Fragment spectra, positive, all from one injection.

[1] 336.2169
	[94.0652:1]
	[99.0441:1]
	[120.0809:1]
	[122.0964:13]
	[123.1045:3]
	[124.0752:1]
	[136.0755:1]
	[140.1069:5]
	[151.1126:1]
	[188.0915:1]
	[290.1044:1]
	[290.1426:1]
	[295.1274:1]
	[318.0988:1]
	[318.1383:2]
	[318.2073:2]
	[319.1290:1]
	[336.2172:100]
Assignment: Ion C19H30NO4+, likely [M+H]+ of C19H29NO4; structure open. RT 2.5 min.
Fragment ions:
m/z 94.0652 C6H8N+
m/z 99.0441 C5H7O2+
m/z 120.0809 C8H10N+
m/z 122.0964 C8H12N+
m/z 124.0752 C7H10NO+
m/z 136.0755 C8H10NO+
m/z 140.1069 C8H14NO+ loss of C11H16O3
m/z 151.1126 C10H15O+ loss of C9H15NO3
m/z 188.0915 C8H14NO4+ loss of C11H16
m/z 318.2073 C19H28NO3+ loss of H2O
m/z 336.2172 C19H30NO4+ (precursor)

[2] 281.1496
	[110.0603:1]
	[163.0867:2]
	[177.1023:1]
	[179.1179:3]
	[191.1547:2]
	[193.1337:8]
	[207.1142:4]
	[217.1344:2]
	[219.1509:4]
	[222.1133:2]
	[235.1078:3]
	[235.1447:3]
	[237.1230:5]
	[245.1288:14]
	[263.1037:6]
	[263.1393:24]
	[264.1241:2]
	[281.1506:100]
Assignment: Ion formula C14H21N2O4+; adduct and structure open. RT 2.3 min.
Fragment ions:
m/z 110.0603 C6H8NO+ loss of C8H13NO3
m/z 163.0867 C9H11N2O+ loss of C5H10O3
m/z 177.1023 C10H13N2O+ loss of C4H8O3
m/z 179.1179 C10H15N2O+ loss of C4H6O3
m/z 191.1547 C12H19N2+ loss of C2H2O4
m/z 193.1337 C11H17N2O+ loss of C3H4O3
m/z 217.1344 C13H17N2O+ loss of CH2O2 + H2O
m/z 222.1133 C12H16NO3+ loss of C2H5NO
m/z 235.1078 C12H15N2O3+ loss of C2H6O
m/z 235.1447 C13H19N2O2+ loss of CH2O2
m/z 237.1230 C12H17N2O3+ loss of C2H4O
m/z 245.1288 C14H17N2O2+ loss of 2 H2O
m/z 263.1393 C14H19N2O3+ loss of H2O
m/z 264.1241 C14H18NO4+ loss of NH3
m/z 281.1506 C14H21N2O4+ (precursor)

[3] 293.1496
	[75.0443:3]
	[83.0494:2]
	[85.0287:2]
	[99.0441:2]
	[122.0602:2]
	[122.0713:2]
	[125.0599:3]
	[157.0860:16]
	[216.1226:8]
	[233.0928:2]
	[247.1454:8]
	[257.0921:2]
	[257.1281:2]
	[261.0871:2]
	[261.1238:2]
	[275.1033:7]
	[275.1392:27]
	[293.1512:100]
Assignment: Ion formula C15H21N2O4+; adduct and structure open. May be an in-source fragment. RT 2.7 min.
Fragment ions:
m/z 75.0443 C3H7O2+
m/z 83.0494 C5H7O+
m/z 85.0287 C4H5O2+
m/z 99.0441 C5H7O2+ loss of C10H14N2O2
m/z 122.0602 C7H8NO+ loss of C8H13NO3
m/z 125.0599 C7H9O2+ loss of C8H12N2O2
m/z 157.0860 C8H13O3+ loss of C7H8N2O
m/z 216.1226 C10H18NO4+ loss of C5H3N
m/z 233.0928 C12H13N2O3+ loss of C3H8O
m/z 257.1281 C15H17N2O2+ loss of 2 H2O
m/z 261.1238 C14H17N2O3+ loss of CH4O
m/z 275.1392 C15H19N2O3+ loss of H2O
m/z 293.1512 C15H21N2O4+ (precursor)

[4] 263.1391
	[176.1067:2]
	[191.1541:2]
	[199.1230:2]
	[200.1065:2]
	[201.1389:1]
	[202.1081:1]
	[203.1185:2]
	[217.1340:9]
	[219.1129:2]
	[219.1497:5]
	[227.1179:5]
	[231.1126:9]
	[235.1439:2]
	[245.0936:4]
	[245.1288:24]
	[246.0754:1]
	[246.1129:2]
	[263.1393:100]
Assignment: Ion formula C14H19N2O3+; adduct and structure open. May be an in-source fragment. RT 2.7 min.
Fragment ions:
m/z 176.1067 C11H14NO+ loss of C3H5NO2
m/z 191.1541 C12H19N2+ loss of C2O3
m/z 199.1230 C13H15N2+ loss of CH2O2 + H2O
m/z 200.1065 C13H14NO+ loss of CH5NO2
m/z 201.1389 C13H17N2+ loss of CH2O3
m/z 203.1185 C12H15N2O+ loss of C2H4O2
m/z 217.1340 C13H17N2O+ loss of CH2O2
m/z 219.1129 C12H15N2O2+ loss of C2H4O
m/z 219.1497 C13H19N2O+ loss of CO2
m/z 227.1179 C14H15N2O+ loss of 2 H2O
m/z 231.1126 C13H15N2O2+ loss of CH4O
m/z 235.1439 C13H19N2O2+ loss of CO
m/z 245.1288 C14H17N2O2+ loss of H2O
m/z 246.1129 C14H16NO3+ loss of NH3
m/z 263.1393 C14H19N2O3+ (precursor)

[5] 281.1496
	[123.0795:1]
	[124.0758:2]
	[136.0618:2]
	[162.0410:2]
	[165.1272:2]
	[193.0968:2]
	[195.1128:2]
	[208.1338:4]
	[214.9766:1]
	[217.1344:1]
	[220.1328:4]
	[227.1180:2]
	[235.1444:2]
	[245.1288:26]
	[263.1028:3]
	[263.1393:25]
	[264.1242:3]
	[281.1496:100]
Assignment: Ion formula C14H21N2O4+; adduct and structure open. RT 2.5 min.
Fragment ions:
m/z 123.0795 C8H11O+ loss of C6H10N2O3
m/z 124.0758 C7H10NO+ loss of C7H11NO3
m/z 165.1272 C11H17O+ loss of C3H4N2O3
m/z 193.0968 C10H13N2O2+ loss of C4H8O2
m/z 195.1128 C10H15N2O2+ loss of C4H6O2
m/z 208.1338 C12H18NO2+ loss of C2H3NO2
m/z 217.1344 C13H17N2O+ loss of CH2O2 + H2O
m/z 220.1328 C13H18NO2+ loss of CH3NO2
m/z 227.1180 C14H15N2O+ loss of 3 H2O
m/z 235.1444 C13H19N2O2+ loss of CH2O2
m/z 245.1288 C14H17N2O2+ loss of 2 H2O
m/z 263.1393 C14H19N2O3+ loss of H2O
m/z 281.1496 C14H21N2O4+ (precursor)

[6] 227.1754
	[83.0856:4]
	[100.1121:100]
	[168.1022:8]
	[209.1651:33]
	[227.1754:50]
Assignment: Ion formula C12H23N2O2+; adduct and structure open. RT 2.2 min.
Fragment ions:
m/z 100.1121 C6H14N+ loss of C6H9NO2
m/z 168.1022 C9H14NO2+ loss of C3H9N
m/z 209.1651 C12H21N2O+ loss of H2O
m/z 227.1754 C12H23N2O2+ (precursor)

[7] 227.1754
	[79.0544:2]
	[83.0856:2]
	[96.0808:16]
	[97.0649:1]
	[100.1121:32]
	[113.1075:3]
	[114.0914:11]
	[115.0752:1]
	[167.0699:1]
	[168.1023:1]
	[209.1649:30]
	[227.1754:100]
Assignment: Ion formula C12H23N2O2+; adduct and structure open. RT 2.6 min.
Fragment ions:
m/z 79.0544 C6H7+ loss of C6H16N2O2
m/z 83.0856 C6H11+ loss of C6H12N2O2
m/z 96.0808 C6H10N+ loss of C6H13NO2
m/z 100.1121 C6H14N+ loss of C6H9NO2
m/z 113.1075 C6H13N2+ loss of C6H10O2
m/z 114.0914 C6H12NO+ loss of C6H11NO
m/z 209.1649 C12H21N2O+ loss of H2O
m/z 227.1754 C12H23N2O2+ (precursor)

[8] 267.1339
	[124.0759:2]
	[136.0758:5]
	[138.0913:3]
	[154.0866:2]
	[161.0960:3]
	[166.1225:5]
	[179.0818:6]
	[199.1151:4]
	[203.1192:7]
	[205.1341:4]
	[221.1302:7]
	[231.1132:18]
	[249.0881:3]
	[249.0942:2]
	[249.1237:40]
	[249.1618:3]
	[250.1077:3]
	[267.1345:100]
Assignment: Ion C13H19N2O4+, likely [M+H]+ of C13H18N2O4; structure open. RT 2.5 min.
Fragment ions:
m/z 124.0759 C7H10NO+ loss of C6H9NO3
m/z 136.0758 C8H10NO+ loss of C5H9NO3
m/z 138.0913 C8H12NO+ loss of C5H7NO3
m/z 154.0866 C8H12NO2+ loss of C5H7NO2
m/z 161.0960 C11H13O+ loss of C2H6N2O3
m/z 166.1225 C10H16NO+ loss of C3H3NO3
m/z 179.0818 C9H11N2O2+ loss of C4H8O2
m/z 205.1341 C12H17N2O+ loss of CH2O3
m/z 231.1132 C13H15N2O2+ loss of 2 H2O
m/z 249.1237 C13H17N2O3+ loss of H2O
m/z 250.1077 C13H16NO4+ loss of NH3
m/z 267.1345 C13H19N2O4+ (precursor)

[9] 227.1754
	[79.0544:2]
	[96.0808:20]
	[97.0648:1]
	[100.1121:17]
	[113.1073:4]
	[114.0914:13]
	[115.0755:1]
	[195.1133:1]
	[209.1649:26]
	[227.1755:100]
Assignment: Ion formula C12H23N2O2+; adduct and structure open. RT 2.5 min.
Fragment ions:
m/z 79.0544 C6H7+ loss of C6H16N2O2
m/z 96.0808 C6H10N+ loss of C6H13NO2
m/z 100.1121 C6H14N+ loss of C6H9NO2
m/z 113.1073 C6H13N2+ loss of C6H10O2
m/z 114.0914 C6H12NO+ loss of C6H11NO
m/z 209.1649 C12H21N2O+ loss of H2O
m/z 227.1755 C12H23N2O2+ (precursor)

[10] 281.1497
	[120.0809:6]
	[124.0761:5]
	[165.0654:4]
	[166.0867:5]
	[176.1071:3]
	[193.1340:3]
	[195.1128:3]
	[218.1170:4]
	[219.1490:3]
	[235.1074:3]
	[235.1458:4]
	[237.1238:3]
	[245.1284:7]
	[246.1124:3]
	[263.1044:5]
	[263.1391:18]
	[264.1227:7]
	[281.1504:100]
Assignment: Ion formula C14H21N2O4+; adduct and structure open. RT 2.7 min.
Fragment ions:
m/z 120.0809 C8H10N+ loss of C6H11NO4
m/z 124.0761 C7H10NO+ loss of C7H11NO3
m/z 165.0654 C8H9N2O2+ loss of C6H12O2
m/z 166.0867 C9H12NO2+ loss of C5H9NO2
m/z 176.1071 C11H14NO+ loss of C3H7NO3
m/z 193.1340 C11H17N2O+ loss of C3H4O3
m/z 195.1128 C10H15N2O2+ loss of C4H6O2
m/z 218.1170 C13H16NO2+ loss of CH5NO2
m/z 219.1490 C13H19N2O+ loss of CH2O3
m/z 235.1074 C12H15N2O3+ loss of C2H6O
m/z 237.1238 C12H17N2O3+ loss of C2H4O
m/z 245.1284 C14H17N2O2+ loss of 2 H2O
m/z 246.1124 C14H16NO3+ loss of H2O + NH3
m/z 263.1391 C14H19N2O3+ loss of H2O
m/z 264.1227 C14H18NO4+ loss of NH3
m/z 281.1504 C14H21N2O4+ (precursor)
Structure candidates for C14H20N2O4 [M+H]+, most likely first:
NCCCC(NC(Cc1ccccc1)C(=O)O)C(=O)O, p=10%
none of these, p=90%

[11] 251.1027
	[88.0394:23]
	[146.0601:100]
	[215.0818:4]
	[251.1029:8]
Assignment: Ion C12H15N2O4+, likely [M+H]+ of C12H14N2O4; structure open. RT 2.4 min.
Fragment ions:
m/z 88.0394 C3H6NO2+ loss of C9H9NO2
m/z 146.0601 C9H8NO+ loss of C3H7NO3
m/z 251.1029 C12H15N2O4+ (precursor)
Structure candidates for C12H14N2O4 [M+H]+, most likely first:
COC(=O)C(N)CC1(O)C(=O)Nc2ccccc21 (in silico), p=10%
none of these, p=90%

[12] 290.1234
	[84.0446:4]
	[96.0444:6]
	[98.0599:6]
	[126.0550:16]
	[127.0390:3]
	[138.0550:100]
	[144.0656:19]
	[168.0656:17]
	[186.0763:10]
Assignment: Ion formula C12H20NO7+; adduct and structure open. RT 2.7 min.
Fragment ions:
m/z 96.0444 C5H6NO+ loss of C7H14O6
m/z 98.0599 C5H8NO+ loss of C7H12O6
m/z 126.0550 C6H8NO2+ loss of C6H12O5
m/z 138.0550 C7H8NO2+ loss of C5H12O5
m/z 144.0656 C6H10NO3+ loss of C6H10O4
m/z 168.0656 C8H10NO3+ loss of C4H10O4
m/z 186.0763 C8H12NO4+ loss of C4H8O3

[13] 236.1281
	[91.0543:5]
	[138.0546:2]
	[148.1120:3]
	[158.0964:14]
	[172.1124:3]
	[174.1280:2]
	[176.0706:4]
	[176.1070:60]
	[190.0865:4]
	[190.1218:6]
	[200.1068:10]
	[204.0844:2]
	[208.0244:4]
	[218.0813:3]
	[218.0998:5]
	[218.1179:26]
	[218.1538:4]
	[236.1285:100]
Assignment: Ion C13H18NO3+, likely [M+H]+ of C13H17NO3; structure open. RT 2.5 min.
Fragment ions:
m/z 91.0543 C7H7+ loss of C6H11NO3
m/z 148.1120 C10H14N+ loss of C3H4O3
m/z 158.0964 C11H12N+ loss of C2H6O3
m/z 172.1124 C12H14N+ loss of CH2O2 + H2O
m/z 174.1280 C12H16N+ loss of CH2O3
m/z 176.0706 C10H10NO2+ loss of C3H8O
m/z 176.1070 C11H14NO+ loss of C2H4O2
m/z 190.0865 C11H12NO2+ loss of C2H6O
m/z 190.1218 C12H16NO+ loss of CH2O2
m/z 200.1068 C13H14NO+ loss of 2 H2O
m/z 218.1179 C13H16NO2+ loss of H2O
m/z 236.1285 C13H18NO3+ (precursor)

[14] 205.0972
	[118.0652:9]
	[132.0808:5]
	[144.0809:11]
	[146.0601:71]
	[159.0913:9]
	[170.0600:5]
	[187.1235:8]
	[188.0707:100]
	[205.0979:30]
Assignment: Level 2: Tryptophan | C11H12N2O2 | [M+H]+ | NC(Cc1c[nH]c2ccccc12)C(=O)O Alternative with the same formula: O=C(O)CNCc1c[nH]c2ccccc12. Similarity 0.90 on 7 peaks. RT 2.7 min.
Fragment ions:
m/z 118.0652 C8H8N+ loss of C3H5NO2
m/z 132.0808 C9H10N+ loss of C2H3NO2
m/z 144.0809 C10H10N+ loss of CH3NO2
m/z 146.0601 C9H8NO+ loss of C2H5NO
m/z 159.0913 C10H11N2+ loss of CH2O2
m/z 170.0600 C11H8NO+ loss of H2O + NH3
m/z 188.0707 C11H10NO2+ loss of NH3
m/z 205.0979 C11H13N2O2+ (precursor)

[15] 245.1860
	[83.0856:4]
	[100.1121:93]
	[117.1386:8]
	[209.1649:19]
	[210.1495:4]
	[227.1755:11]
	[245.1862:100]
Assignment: Ion C12H25N2O3+, likely [M+H]+ of C12H24N2O3; structure open. RT 2.2 min.
Fragment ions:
m/z 83.0856 C6H11+ loss of C6H14N2O3
m/z 100.1121 C6H14N+ loss of C6H11NO3
m/z 117.1386 C6H17N2+ loss of C6H8O3
m/z 209.1649 C12H21N2O+ loss of 2 H2O
m/z 227.1755 C12H23N2O2+ loss of H2O
m/z 245.1862 C12H25N2O3+ (precursor)
Structure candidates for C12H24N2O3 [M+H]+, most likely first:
6-(6-aminohexylamino)-6-oxohexanoic acid, NCCCCCCNC(=O)CCCCC(=O)O (in silico), p=22%
none of these, p=78%

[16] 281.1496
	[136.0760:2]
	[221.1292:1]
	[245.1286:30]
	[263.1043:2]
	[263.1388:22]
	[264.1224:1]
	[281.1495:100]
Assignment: Ion formula C14H21N2O4+; adduct and structure open. RT 2.1 min.
Fragment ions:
m/z 136.0760 C8H10NO+ loss of C6H11NO3
m/z 245.1286 C14H17N2O2+ loss of 2 H2O
m/z 263.1388 C14H19N2O3+ loss of H2O
m/z 264.1224 C14H18NO4+ loss of NH3
m/z 281.1495 C14H21N2O4+ (precursor)
Structure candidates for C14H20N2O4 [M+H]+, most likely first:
NCCCC(NC(Cc1ccccc1)C(=O)O)C(=O)O, p=16%
2,5-bis(propylamino)terephthalic acid, CCCNc1cc(C(=O)O)c(NCCC)cc1C(=O)O, p=9%
none of these, p=75%

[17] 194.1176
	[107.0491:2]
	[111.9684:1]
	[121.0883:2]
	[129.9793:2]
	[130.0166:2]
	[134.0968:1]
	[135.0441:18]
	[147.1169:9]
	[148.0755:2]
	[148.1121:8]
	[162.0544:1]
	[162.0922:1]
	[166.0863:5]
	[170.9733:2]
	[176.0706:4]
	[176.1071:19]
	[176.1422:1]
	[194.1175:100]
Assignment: Ion formula C11H16NO2+; adduct and structure open. RT 2.1 min.
Fragment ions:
m/z 107.0491 C7H7O+ loss of C4H9NO
m/z 134.0968 C9H12N+ loss of C2H4O2
m/z 135.0441 C8H7O2+ loss of C3H9N
m/z 148.0755 C9H10NO+ loss of C2H6O
m/z 148.1121 C10H14N+ loss of CH2O2
m/z 162.0922 C10H12NO+ loss of CH4O
m/z 166.0863 C9H12NO2+ loss of C2H4
m/z 176.1071 C11H14NO+ loss of H2O
m/z 194.1175 C11H16NO2+ (precursor)

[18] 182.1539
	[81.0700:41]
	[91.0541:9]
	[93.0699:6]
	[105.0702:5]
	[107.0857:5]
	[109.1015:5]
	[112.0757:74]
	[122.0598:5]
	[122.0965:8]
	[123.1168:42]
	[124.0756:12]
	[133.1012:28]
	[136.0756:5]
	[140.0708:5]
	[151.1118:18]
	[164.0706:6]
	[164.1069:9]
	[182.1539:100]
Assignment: Ion C11H20NO+, likely [M+H]+ of C11H19NO; structure open. RT 2.6 min.
Fragment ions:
m/z 81.0700 C6H9+ loss of C5H11NO
m/z 91.0541 C7H7+ loss of C4H13NO
m/z 93.0699 C7H9+ loss of C4H11NO
m/z 105.0702 C8H9+ loss of C3H11NO
m/z 107.0857 C8H11+ loss of C3H9NO
m/z 109.1015 C8H13+ loss of C3H7NO
m/z 112.0757 C6H10NO+ loss of C5H10
m/z 122.0965 C8H12N+ loss of C3H8O
m/z 123.1168 C9H15+ loss of C2H5NO
m/z 124.0756 C7H10NO+ loss of C4H10
m/z 133.1012 C10H13+ loss of CH7NO
m/z 151.1118 C10H15O+ loss of CH5N
m/z 182.1539 C11H20NO+ (precursor)

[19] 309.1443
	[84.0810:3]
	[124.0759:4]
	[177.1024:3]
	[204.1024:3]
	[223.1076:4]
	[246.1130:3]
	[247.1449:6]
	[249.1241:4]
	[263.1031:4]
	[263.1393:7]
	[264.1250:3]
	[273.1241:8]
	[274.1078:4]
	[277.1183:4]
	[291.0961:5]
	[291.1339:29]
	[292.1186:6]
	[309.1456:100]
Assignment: Ion formula C15H21N2O5+; adduct and structure open. RT 2.7 min.
Fragment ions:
m/z 84.0810 C5H10N+
m/z 124.0759 C7H10NO+ loss of C8H11NO4
m/z 177.1024 C10H13N2O+ loss of C5H8O4
m/z 204.1024 C12H14NO2+ loss of C3H7NO3
m/z 223.1076 C11H15N2O3+ loss of C4H6O2
m/z 246.1130 C14H16NO3+ loss of CH5NO2
m/z 247.1449 C14H19N2O2+ loss of CH2O3
m/z 249.1241 C13H17N2O3+ loss of C2H4O2
m/z 263.1031 C13H15N2O4+ loss of C2H6O
m/z 263.1393 C14H19N2O3+ loss of CH2O2
m/z 273.1241 C15H17N2O3+ loss of 2 H2O
m/z 274.1078 C15H16NO4+ loss of H2O + NH3
m/z 277.1183 C14H17N2O4+ loss of CH4O
m/z 291.1339 C15H19N2O4+ loss of H2O
m/z 292.1186 C15H18NO5+ loss of NH3
m/z 309.1456 C15H21N2O5+ (precursor)

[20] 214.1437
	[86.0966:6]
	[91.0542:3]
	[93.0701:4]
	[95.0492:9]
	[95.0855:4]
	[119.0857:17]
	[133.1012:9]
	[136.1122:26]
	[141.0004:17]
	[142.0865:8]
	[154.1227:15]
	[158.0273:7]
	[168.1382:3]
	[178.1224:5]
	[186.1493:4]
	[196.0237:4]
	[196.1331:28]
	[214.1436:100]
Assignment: Ion formula C11H20NO3+; adduct and structure open. RT 2.3 min.
Fragment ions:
m/z 86.0966 C5H12N+ loss of C6H8O3
m/z 91.0542 C7H7+ loss of C4H13NO3
m/z 93.0701 C7H9+ loss of C4H11NO3
m/z 95.0492 C6H7O+ loss of C5H13NO2
m/z 95.0855 C7H11+ loss of C4H9NO3
m/z 119.0857 C9H11+ loss of C2H9NO3
m/z 133.1012 C10H13+ loss of CH7NO3
m/z 136.1122 C9H14N+ loss of C2H6O3
m/z 142.0865 C7H12NO2+ loss of C4H8O
m/z 154.1227 C9H16NO+ loss of C2H4O2
m/z 168.1382 C10H18NO+ loss of CH2O2
m/z 178.1224 C11H16NO+ loss of 2 H2O
m/z 186.1493 C10H20NO2+ loss of CO
m/z 196.1331 C11H18NO2+ loss of H2O
m/z 214.1436 C11H20NO3+ (precursor)

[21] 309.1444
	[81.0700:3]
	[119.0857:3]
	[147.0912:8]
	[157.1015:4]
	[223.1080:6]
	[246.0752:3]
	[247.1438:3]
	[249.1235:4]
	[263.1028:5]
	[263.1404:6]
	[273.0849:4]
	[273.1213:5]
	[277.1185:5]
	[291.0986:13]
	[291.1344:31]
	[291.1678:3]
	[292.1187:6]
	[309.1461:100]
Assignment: Ion formula C15H21N2O5+; adduct and structure open. RT 2.5 min.
Fragment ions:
m/z 81.0700 C6H9+
m/z 119.0857 C9H11+ loss of C6H10N2O5
m/z 147.0912 C9H11N2+ loss of C6H10O5
m/z 157.1015 C12H13+ loss of C3H8N2O5
m/z 223.1080 C11H15N2O3+ loss of C4H6O2
m/z 246.0752 C13H12NO4+ loss of C2H9NO
m/z 247.1438 C14H19N2O2+ loss of CH2O3
m/z 249.1235 C13H17N2O3+ loss of C2H4O2
m/z 263.1028 C13H15N2O4+ loss of C2H6O
m/z 277.1185 C14H17N2O4+ loss of CH4O
m/z 291.1344 C15H19N2O4+ loss of H2O
m/z 292.1187 C15H18NO5+ loss of NH3
m/z 309.1461 C15H21N2O5+ (precursor)

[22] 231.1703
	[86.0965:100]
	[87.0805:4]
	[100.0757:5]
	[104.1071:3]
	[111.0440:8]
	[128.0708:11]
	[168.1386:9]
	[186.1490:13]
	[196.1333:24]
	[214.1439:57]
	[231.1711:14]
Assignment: Ion C11H23N2O3+, likely [M+H]+ of C11H22N2O3; structure open. Class: Fatty Acyls. RT 2.4 min.
Fragment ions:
m/z 86.0965 C5H12N+ loss of C6H11NO3
m/z 100.0757 C5H10NO+ loss of C6H13NO2
m/z 111.0440 C6H7O2+ loss of C5H16N2O
m/z 128.0708 C6H10NO2+ loss of C5H13NO
m/z 168.1386 C10H18NO+ loss of CH5NO2
m/z 186.1490 C10H20NO2+ loss of CH3NO
m/z 196.1333 C11H18NO2+ loss of H2O + NH3
m/z 214.1439 C11H20NO3+ loss of NH3
m/z 231.1711 C11H23N2O3+ (precursor)
Structure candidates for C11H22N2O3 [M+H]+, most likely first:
NC(=O)CCCCC(=O)NCCCCCO (in silico), p=14%
none of these, p=86%

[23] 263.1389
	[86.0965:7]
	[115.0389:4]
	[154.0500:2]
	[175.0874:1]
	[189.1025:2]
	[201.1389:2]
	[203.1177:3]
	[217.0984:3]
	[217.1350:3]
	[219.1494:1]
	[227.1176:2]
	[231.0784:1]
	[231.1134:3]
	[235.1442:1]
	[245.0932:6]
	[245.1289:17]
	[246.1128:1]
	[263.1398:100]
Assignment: Ion formula C14H19N2O3+; adduct and structure open. RT 2.6 min.
Fragment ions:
m/z 86.0965 C5H12N+ loss of C9H7NO3
m/z 115.0389 C5H7O3+ loss of C9H12N2
m/z 154.0500 C7H8NO3+ loss of C7H11N
m/z 175.0874 C10H11N2O+ loss of C4H8O2
m/z 189.1025 C11H13N2O+ loss of C3H6O2
m/z 201.1389 C13H17N2+ loss of CH2O3
m/z 203.1177 C12H15N2O+ loss of C2H4O2
m/z 219.1494 C13H19N2O+ loss of CO2
m/z 227.1176 C14H15N2O+ loss of 2 H2O
m/z 231.1134 C13H15N2O2+ loss of CH4O
m/z 235.1442 C13H19N2O2+ loss of CO
m/z 245.1289 C14H17N2O2+ loss of H2O
m/z 246.1128 C14H16NO3+ loss of NH3
m/z 263.1398 C14H19N2O3+ (precursor)

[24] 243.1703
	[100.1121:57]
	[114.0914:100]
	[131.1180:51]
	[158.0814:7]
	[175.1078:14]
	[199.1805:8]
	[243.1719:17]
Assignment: Ion formula C12H23N2O3+; adduct and structure open. Class: Carboxylic acids and derivatives. RT 2.3 min.
Fragment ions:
m/z 100.1121 C6H14N+ loss of C6H9NO3
m/z 114.0914 C6H12NO+ loss of C6H11NO2
m/z 131.1180 C6H15N2O+ loss of C6H8O2
m/z 158.0814 C7H12NO3+ loss of C5H11N
m/z 175.1078 C7H15N2O3+ loss of C5H8
m/z 199.1805 C11H23N2O+ loss of CO2
m/z 243.1719 C12H23N2O3+ (precursor)

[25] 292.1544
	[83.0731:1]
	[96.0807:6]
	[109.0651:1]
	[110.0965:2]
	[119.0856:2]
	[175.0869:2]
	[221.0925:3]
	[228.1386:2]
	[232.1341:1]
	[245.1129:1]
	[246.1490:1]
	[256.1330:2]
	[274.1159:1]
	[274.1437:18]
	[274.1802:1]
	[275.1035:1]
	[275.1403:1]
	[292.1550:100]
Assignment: Ion C16H22NO4+, likely [M+H]+ of C16H21NO4; structure open. RT 2.2 min.
Fragment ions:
m/z 96.0807 C6H10N+ loss of C10H12O4
m/z 109.0651 C7H9O+ loss of C9H13NO3
m/z 110.0965 C7H12N+ loss of C9H10O4
m/z 119.0856 C9H11+ loss of C7H11NO4
m/z 228.1386 C15H18NO+ loss of CH2O2 + H2O
m/z 232.1341 C14H18NO2+ loss of C2H4O2
m/z 246.1490 C15H20NO2+ loss of CH2O2
m/z 256.1330 C16H18NO2+ loss of 2 H2O
m/z 274.1437 C16H20NO3+ loss of H2O
m/z 292.1550 C16H22NO4+ (precursor)
Structure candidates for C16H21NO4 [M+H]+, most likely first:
O=C1CC2CC3C(=O)C4(O)N5CCCC13C4(C2)C(O)CC5, p=18%
O=C1C=C2C(O)(CCCN3CCC4=CCC(O)CC423)CO1, p=12%
none of these, p=70%

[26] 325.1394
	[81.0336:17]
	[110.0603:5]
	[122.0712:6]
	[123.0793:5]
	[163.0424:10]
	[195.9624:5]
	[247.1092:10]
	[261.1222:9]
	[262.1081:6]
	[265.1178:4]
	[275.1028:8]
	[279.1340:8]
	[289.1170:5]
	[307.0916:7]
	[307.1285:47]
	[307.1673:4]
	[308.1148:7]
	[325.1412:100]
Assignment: Ion formula C15H21N2O6+; adduct and structure open. RT 2.3 min.
Fragment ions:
m/z 81.0336 C5H5O+
m/z 110.0603 C6H8NO+
m/z 262.1081 C14H16NO4+ loss of CH5NO2
m/z 265.1178 C13H17N2O4+ loss of C2H4O2
m/z 275.1028 C14H15N2O4+ loss of CH6O2
m/z 279.1340 C14H19N2O4+ loss of CH2O2
m/z 307.1285 C15H19N2O5+ loss of H2O
m/z 325.1412 C15H21N2O6+ (precursor)

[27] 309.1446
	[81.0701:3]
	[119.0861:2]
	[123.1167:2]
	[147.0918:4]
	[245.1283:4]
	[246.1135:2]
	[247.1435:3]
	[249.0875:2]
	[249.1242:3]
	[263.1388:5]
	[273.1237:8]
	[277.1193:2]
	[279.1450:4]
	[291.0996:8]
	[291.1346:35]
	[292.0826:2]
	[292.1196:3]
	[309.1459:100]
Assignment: Ion formula C15H21N2O5+; adduct and structure open. RT 2.4 min.
Fragment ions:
m/z 81.0701 C6H9+
m/z 119.0861 C9H11+ loss of C6H10N2O5
m/z 123.1167 C9H15+ loss of C6H6N2O5
m/z 147.0918 C9H11N2+ loss of C6H10O5
m/z 245.1283 C14H17N2O2+ loss of CH2O2 + H2O
m/z 246.1135 C14H16NO3+ loss of CH5NO2
m/z 247.1435 C14H19N2O2+ loss of CH2O3
m/z 249.0875 C12H13N2O4+ loss of C3H8O
m/z 249.1242 C13H17N2O3+ loss of C2H4O2
m/z 263.1388 C14H19N2O3+ loss of CH2O2
m/z 273.1237 C15H17N2O3+ loss of 2 H2O
m/z 277.1193 C14H17N2O4+ loss of CH4O
m/z 291.1346 C15H19N2O4+ loss of H2O
m/z 309.1459 C15H21N2O5+ (precursor)

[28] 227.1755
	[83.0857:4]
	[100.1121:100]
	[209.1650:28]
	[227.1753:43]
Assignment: Ion formula C12H23N2O2+; adduct and structure open. RT 2.0 min.
Fragment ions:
m/z 100.1121 C6H14N+ loss of C6H9NO2
m/z 209.1650 C12H21N2O+ loss of H2O
m/z 227.1753 C12H23N2O2+ (precursor)

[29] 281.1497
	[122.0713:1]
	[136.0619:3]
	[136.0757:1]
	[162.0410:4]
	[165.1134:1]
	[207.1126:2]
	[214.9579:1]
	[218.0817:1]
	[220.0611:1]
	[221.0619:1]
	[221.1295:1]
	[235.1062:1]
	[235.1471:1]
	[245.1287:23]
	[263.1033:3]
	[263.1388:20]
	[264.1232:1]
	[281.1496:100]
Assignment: Ion formula C14H21N2O4+; adduct and structure open. RT 2.2 min.
Fragment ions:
m/z 136.0757 C8H10NO+ loss of C6H11NO3
m/z 207.1126 C11H15N2O2+ loss of C3H6O2
m/z 218.0817 C12H12NO3+ loss of C2H9NO
m/z 245.1287 C14H17N2O2+ loss of 2 H2O
m/z 263.1388 C14H19N2O3+ loss of H2O
m/z 264.1232 C14H18NO4+ loss of NH3
m/z 281.1496 C14H21N2O4+ (precursor)
Structure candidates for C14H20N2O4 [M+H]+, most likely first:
NCCCC(NC(Cc1ccccc1)C(=O)O)C(=O)O, p=16%
2,5-bis(propylamino)terephthalic acid, CCCNc1cc(C(=O)O)c(NCCC)cc1C(=O)O, p=9%
none of these, p=75%

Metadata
Source given for the study: environmental samples
Mass spectrometer: Q Exactive
Sample: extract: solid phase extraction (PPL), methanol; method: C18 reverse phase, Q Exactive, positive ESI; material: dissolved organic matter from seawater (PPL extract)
Data set: Lab ETNP 2017 and 2018
MassIVE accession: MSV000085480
